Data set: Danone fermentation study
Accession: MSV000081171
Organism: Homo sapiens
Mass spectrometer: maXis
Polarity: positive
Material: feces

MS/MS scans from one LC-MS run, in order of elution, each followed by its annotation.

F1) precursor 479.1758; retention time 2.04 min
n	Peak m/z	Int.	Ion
1	311.1127	38	C15H19O7+
2	299.1120	17	C14H19O7+
3	281.1017	68	C14H17O6+
4	263.0885	24
5	251.0910	22	C13H15O5+
6	228.0970	18
7	227.0899	92	C11H15O5+
8	221.0832	17
9	209.0810	86	C11H13O4+
10	197.0812	47	C10H13O4+
11	195.0631	24
12	194.0539	31
13	186.0840	17
14	185.0816	100	C9H13O4+
15	178.0624	25	C10H10O3+•
16	167.0702	34	C9H11O3+
17	133.0500	32	C5H9O4+
18	87.0456	18
What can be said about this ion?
[M+H]+ of C20H30O13. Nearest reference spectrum Kelampayoside A, COc1cc(OC2OC(COC3OCC(O)(CO)C3O)C(O)C(O)C2O)cc(OC)c1OC; the fit is partial, so an isomer is as likely. Alternative with the same formula: 2-[(3,4,5-trihydroxyoxan-2-yl)oxymethyl]-6-(3,4,5-trimethoxyphenoxy)oxane-3,4,5-triol (COc1cc(OC2OC(COC3OCC(O)C(O)C3O)C(O)C(O)C2O)cc(OC)c1OC). Compound class: Organic oxygen compounds / Organooxygen compounds.

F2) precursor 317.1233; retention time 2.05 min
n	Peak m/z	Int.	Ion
1	281.1019	12	C14H17O6+
2	263.0920	9	C14H15O5+
3	251.0907	7	C13H15O5+
4	235.1013	5
5	227.0891	16
6	221.0842	5
7	209.0818	21
8	197.0802	33	C10H13O4+
9	195.0612	10
10	194.0591	20
11	185.0853	5
12	182.0591	15
13	179.0336	6
14	178.0632	6
15	167.0702	14	C9H11O3+
16	150.0632	26
17	149.0595	100	C9H9O2+
18	105.0338	11	C7H5O+
Annotation?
Ion formula C14H21O8+; adduct and structure open. Possibly formed in the source. Confidence 0.98.

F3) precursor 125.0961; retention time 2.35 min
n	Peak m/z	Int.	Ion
1	125.0965	100	C8H13O+ precursor
2	107.0851	62	C8H11+
3	97.0641	2	C6H9O+
4	84.9584	11
5	83.0850	7	C6H11+
6	83.0487	12	C5H7O+
7	79.0544	3	C6H7+
Identity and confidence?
Ion formula C8H13O+; adduct and structure open. Class: Organooxygen compounds. Confidence 1.00.

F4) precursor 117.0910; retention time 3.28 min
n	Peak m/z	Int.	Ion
1	117.0912	100	C6H13O2+ precursor
2	93.0330	3
3	90.0631	4
4	89.0592	25	C4H9O2+
5	87.0435	24	C4H7O2+
6	86.9120	2
7	83.0495	3	C5H7O+
8	75.0429	9
What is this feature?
C6H13O2+; most likely C6H12O2 as [M+H]+. No structure assigned. Class: Fatty Acyls. Confidence 0.97.
Possible structures for C6H12O2 [M+H]+ (probability): 0.37 hexanoate, CCCCCC(=O)O; 0.07 4-Methylvaleric acid, CC(C)CCC(=O)O; 0.04 2-Methylvaleric Acid, CCCC(C)C(=O)O; 0.03 2,2-dimethylbutyric acid, CCC(C)(C)C(=O)O; 0.03 2-ethylbutyric acid, CCC(CC)C(=O)O; 0.46 none of these

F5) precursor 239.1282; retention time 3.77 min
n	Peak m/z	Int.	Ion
1	164.0782	18
2	163.0755	100	C10H11O2+
3	106.0373	3
4	105.0332	29	C7H5O+
What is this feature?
C13H19O4+; most likely C13H18O4 as [M+H]+. No structure assigned. Class: Benzene and substituted derivatives. Confidence 1.00.
Possible structures for C13H18O4 [M+H]+ (probability): 0.30 1-(2-hydroxypropoxy)propan-2-yl benzoate, CC(O)COCC(C)OC(=O)c1ccccc1; 0.12 3-(3-hydroxypropoxy)propyl benzoate, O=C(OCCCOCCCO)c1ccccc1; 0.06 2-(2-hydroxypropoxy)propyl benzoate, CC(O)COC(C)COC(=O)c1ccccc1; 0.06 1-(1-hydroxypropan-2-yloxy)propan-2-yl benzoate, CC(CO)OCC(C)OC(=O)c1ccccc1; 0.03 2-(1-hydroxypropan-2-yloxy)propyl benzoate, CC(CO)OC(C)COC(=O)c1ccccc1; 0.43 none of these

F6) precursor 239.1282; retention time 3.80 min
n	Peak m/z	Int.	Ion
1	164.0796	13
2	163.0756	100	C10H11O2+
3	106.0374	3
4	105.0337	37	C7H5O+
What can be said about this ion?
C13H19O4+; most likely C13H18O4 as [M+H]+. No structure assigned. Class: Benzene and substituted derivatives. Confidence 1.00.
Possible structures for C13H18O4 [M+H]+ (probability): 0.30 1-(2-hydroxypropoxy)propan-2-yl benzoate, CC(O)COCC(C)OC(=O)c1ccccc1; 0.12 3-(3-hydroxypropoxy)propyl benzoate, O=C(OCCCOCCCO)c1ccccc1; 0.06 2-(2-hydroxypropoxy)propyl benzoate, CC(O)COC(C)COC(=O)c1ccccc1; 0.06 1-(1-hydroxypropan-2-yloxy)propan-2-yl benzoate, CC(CO)OCC(C)OC(=O)c1ccccc1; 0.03 2-(1-hydroxypropan-2-yloxy)propyl benzoate, CC(CO)OC(C)COC(=O)c1ccccc1; 0.43 none of these

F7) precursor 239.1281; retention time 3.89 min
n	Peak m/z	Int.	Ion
1	164.0794	10
2	163.0756	100	C10H11O2+
3	106.0373	3
4	105.0336	33	C7H5O+
Identity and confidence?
C13H19O4+; most likely C13H18O4 as [M+H]+. No structure assigned. Confidence 1.00.
Possible structures for C13H18O4 [M+H]+ (probability): 0.30 1-(2-hydroxypropoxy)propan-2-yl benzoate, CC(O)COCC(C)OC(=O)c1ccccc1; 0.12 3-(3-hydroxypropoxy)propyl benzoate, O=C(OCCCOCCCO)c1ccccc1; 0.06 2-(2-hydroxypropoxy)propyl benzoate, CC(O)COC(C)COC(=O)c1ccccc1; 0.06 1-(1-hydroxypropan-2-yloxy)propan-2-yl benzoate, CC(CO)OCC(C)OC(=O)c1ccccc1; 0.03 2-(1-hydroxypropan-2-yloxy)propyl benzoate, CC(CO)OC(C)COC(=O)c1ccccc1; 0.43 none of these

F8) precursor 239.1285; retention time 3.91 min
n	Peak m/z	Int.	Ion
1	164.0782	11
2	163.0752	100	C10H11O2+
3	105.0332	36	C7H5O+
Annotation?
C13H19O4+; most likely C13H18O4 as [M+H]+. No structure assigned. Class: Benzene and substituted derivatives. Confidence 1.00.
Possible structures for C13H18O4 [M+H]+ (probability): 0.30 1-(2-hydroxypropoxy)propan-2-yl benzoate, CC(O)COCC(C)OC(=O)c1ccccc1; 0.12 3-(3-hydroxypropoxy)propyl benzoate, O=C(OCCCOCCCO)c1ccccc1; 0.06 2-(2-hydroxypropoxy)propyl benzoate, CC(O)COC(C)COC(=O)c1ccccc1; 0.06 1-(1-hydroxypropan-2-yloxy)propan-2-yl benzoate, CC(CO)OCC(C)OC(=O)c1ccccc1; 0.03 2-(1-hydroxypropan-2-yloxy)propyl benzoate, CC(CO)OC(C)COC(=O)c1ccccc1; 0.43 none of these

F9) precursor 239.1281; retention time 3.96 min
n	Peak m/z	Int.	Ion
1	164.0790	11
2	163.0755	100	C10H11O2+
3	117.0909	14	C6H13O2+
4	106.0371	2
5	105.0335	29	C7H5O+
Best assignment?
C13H19O4+; most likely C13H18O4 as [M+H]+. No structure assigned. Class: Benzene and substituted derivatives. Confidence 1.00.
Possible structures for C13H18O4 [M+H]+ (probability): 0.30 1-(2-hydroxypropoxy)propan-2-yl benzoate, CC(O)COCC(C)OC(=O)c1ccccc1; 0.12 3-(3-hydroxypropoxy)propyl benzoate, O=C(OCCCOCCCO)c1ccccc1; 0.06 2-(2-hydroxypropoxy)propyl benzoate, CC(O)COC(C)COC(=O)c1ccccc1; 0.06 1-(1-hydroxypropan-2-yloxy)propan-2-yl benzoate, CC(CO)OCC(C)OC(=O)c1ccccc1; 0.03 2-(1-hydroxypropan-2-yloxy)propyl benzoate, CC(CO)OC(C)COC(=O)c1ccccc1; 0.43 none of these

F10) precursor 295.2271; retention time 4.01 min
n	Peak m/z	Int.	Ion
1	295.2256	82	C18H31O3+ precursor
2	285.0606	8
3	278.2215	24
4	277.2166	100	C18H29O2+
5	267.0752	8
6	249.2205	14	C17H29O+
7	215.0235	11
8	190.1182	8
9	189.1155	18
10	165.1299	8
11	163.0763	9
12	151.1111	22	C10H15O+
13	149.0606	10
14	137.1347	10
15	107.0856	8	C8H11+
16	105.0307	9
17	99.0794	8	C6H11O+
18	93.0696	12	C7H9+
What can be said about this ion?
Ion formula C18H31O3+; adduct and structure open. Confidence 1.00.

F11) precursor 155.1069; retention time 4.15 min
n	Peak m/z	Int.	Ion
1	155.1068	41	C9H15O2+ precursor
2	138.0989	3
3	137.0963	29	C9H13O+
4	119.0868	3
5	110.1031	5
6	109.1008	100	C8H13+
7	99.0431	4
8	95.0829	5
9	95.0482	5	C6H7O+
10	81.0686	4
11	81.0331	4
What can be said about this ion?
C9H15O2+; most likely C9H14O2 as [M+H]+. No structure assigned. Confidence 0.98.
Possible structures for C9H14O2 [M+H]+ (probability): 0.43 2-nonen-4-olide, CCCCCC1C=CC(=O)O1; 0.05 2-butan-2-yl-2,3-dihydropyran-6-one, CCC(C)C1CC=CC(=O)O1; 0.03 2-butyl-3-methyl-2H-furan-5-one, CCCCC1OC(=O)C=C1C; 0.49 none of these

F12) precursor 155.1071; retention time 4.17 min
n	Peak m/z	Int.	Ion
1	155.1070	22	C9H15O2+ precursor
2	137.0960	23	C9H13O+
3	119.0880	2
4	113.0602	3
5	110.1035	4
6	109.1010	100	C8H13+
7	105.0276	4
8	95.0832	3
9	95.0499	3
10	81.0698	5	C6H9+
11	81.0352	4
Which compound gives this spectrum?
C9H15O2+; most likely C9H14O2 as [M+H]+. No structure assigned. Confidence 0.98.
Possible structures for C9H14O2 [M+H]+ (probability): 0.43 2-nonen-4-olide, CCCCCC1C=CC(=O)O1; 0.05 2-butan-2-yl-2,3-dihydropyran-6-one, CCC(C)C1CC=CC(=O)O1; 0.03 2-butyl-3-methyl-2H-furan-5-one, CCCCC1OC(=O)C=C1C; 0.49 none of these

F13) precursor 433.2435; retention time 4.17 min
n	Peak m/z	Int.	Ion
1	431.2087	6
2	417.2424	5
3	416.2349	26
4	415.2321	69	C21H35O8+
5	415.1760	7
6	398.2287	6
7	397.2207	18	C21H33O7+
8	246.1428	6
9	245.1383	54	C12H21O5+
10	228.1354	6
11	227.1288	100	C12H19O4+
12	190.1150	7
13	189.1144	18
14	171.1053	12
15	153.0925	5
16	125.0955	32	C8H13O+
17	107.0873	5
18	97.0989	9
Identity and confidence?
Best ion formula, uncertain: C21H37O9+.

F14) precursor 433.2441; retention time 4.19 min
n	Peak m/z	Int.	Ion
1	433.2502	7
2	417.2388	6
3	416.2340	11
4	415.2338	100	C21H35O8+
5	398.2336	4
6	397.2198	22	C21H33O7+
7	246.1432	10
8	245.1385	67	C12H21O5+
9	228.1321	15
10	227.1275	100	C12H19O4+
11	189.1126	31	C9H17O4+
12	171.1011	10	C9H15O3+
13	153.0920	5
14	126.1002	4
15	125.0955	36	C8H13O+
16	107.0854	5	C8H11+
17	97.1003	16	C7H13+
18	83.0478	4
Best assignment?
Best ion formula, uncertain: C21H37O9+.

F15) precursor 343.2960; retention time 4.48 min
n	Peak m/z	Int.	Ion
1	343.2956	15	C19H39N2O3+ precursor
2	241.2357	16
3	240.2327	100	C15H30NO+
4	164.0751	3
5	163.0760	32	C10H11O2+
6	105.0335	4
Annotation?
Ion formula C19H39N2O3+; adduct and structure open. Class: Carboxylic acids and derivatives. Confidence 1.00.

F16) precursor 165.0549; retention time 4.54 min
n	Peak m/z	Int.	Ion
1	165.0549	100	C9H9O3+ precursor
2	153.9545	5
3	143.0787	9
4	136.9300	4
5	121.0286	64	C7H5O2+
6	106.0387	11
7	105.0308	4
8	96.0810	5
Annotation?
Ion formula C9H9O3+; adduct and structure open. Confidence 1.00.

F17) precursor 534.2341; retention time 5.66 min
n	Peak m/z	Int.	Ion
1	531.3687	2
2	517.2029	3
3	351.1480	9
4	347.1129	3
5	308.1227	9
6	307.1185	28	C16H19O6+
7	261.1063	3
8	219.1814	2
9	194.0886	3
10	193.0872	19	C14H11N+•
11	150.0625	8
12	149.0604	100	C9H9O2+
13	113.0597	4
14	105.0290	2
Annotation?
C27H36NO10+; most likely C27H32O10 as [M+NH4]+. No structure assigned. Class: Benzene and substituted derivatives. Confidence 0.95.
Possible structures for C27H32O10 [M+NH4]+ (probability): 0.20 O=C(CCCC(=O)OCCOCCOC(=O)c1ccccc1)OCCOCCOC(=O)c1ccccc1 (in silico); 0.80 none of these

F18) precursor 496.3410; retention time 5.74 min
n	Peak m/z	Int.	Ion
1	496.3408	100	C24H51NO7P+ precursor
2	320.2350	5	C16H35NO3P+
3	313.2703	4
4	261.1101	8	C8H22O7P+
5	258.1109	7
6	255.1087	4
7	185.0756	8
8	184.0739	90	C5H15NO4P+
9	184.0475	7
10	148.1193	4
11	131.0851	4	C10H11+
12	125.0026	9
13	124.0809	4
14	105.1093	5
15	104.1068	35	C5H14NO+
16	104.0403	4
17	86.0941	10
18	81.0701	4	C6H9+
Annotation?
LPC 16:0, C24H50NO7P, [M+H]+; lysophosphatidylcholine by its class-specific fragments. The spectrum gives chain length, not branching or attachment site.

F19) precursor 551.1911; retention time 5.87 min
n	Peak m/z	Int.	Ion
1	342.1076	2
2	341.1028	7	C19H17O6+
3	193.0866	24	C11H13O3+
4	150.0634	9
5	149.0596	100	C9H9O2+
6	105.0333	5	C7H5O+
Identity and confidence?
C30H31O10+; most likely C30H30O10 as [M+H]+. No structure assigned. Class: Benzene and substituted derivatives. Confidence 0.98.
Possible structures for C30H30O10 [M+H]+ (probability): 0.22 O=C(OCCOCCOC(=O)c1ccccc1C(=O)OCCOCCOC(=O)c1ccccc1)c1ccccc1 (in silico); 0.78 none of these

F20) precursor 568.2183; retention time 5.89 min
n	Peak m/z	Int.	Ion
1	568.2226	4	C30H34NO10+ precursor
2	566.4233	11
3	538.4299	5
4	453.3452	6
5	451.1544	5	C29H23O5+
6	381.0981	4	C21H17O7+
7	342.1088	13	C19H18O6+•
8	341.1002	29	C19H17O6+
9	340.2520	4
10	267.2462	2
11	233.0737	3
12	227.1754	7
13	199.1804	5
14	193.0852	23	C11H13O3+
15	168.1162	2
16	150.0639	12
17	149.0598	100	C9H9O2+
18	105.0319	4
What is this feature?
C30H34NO10+; most likely C30H30O10 as [M+NH4]+. No structure assigned. Class: Benzene and substituted derivatives. Confidence 0.96.
Possible structures for C30H30O10 [M+NH4]+ (probability): 0.15 O=C(OCCOCCOC(=O)c1ccccc1C(=O)OCCOCCOC(=O)c1ccccc1)c1ccccc1 (in silico); 0.06 O=C(OCCOCCOC(=O)c1ccc(C(=O)OCCOCCOC(=O)c2ccccc2)cc1)c1ccccc1 (in silico); 0.79 none of these
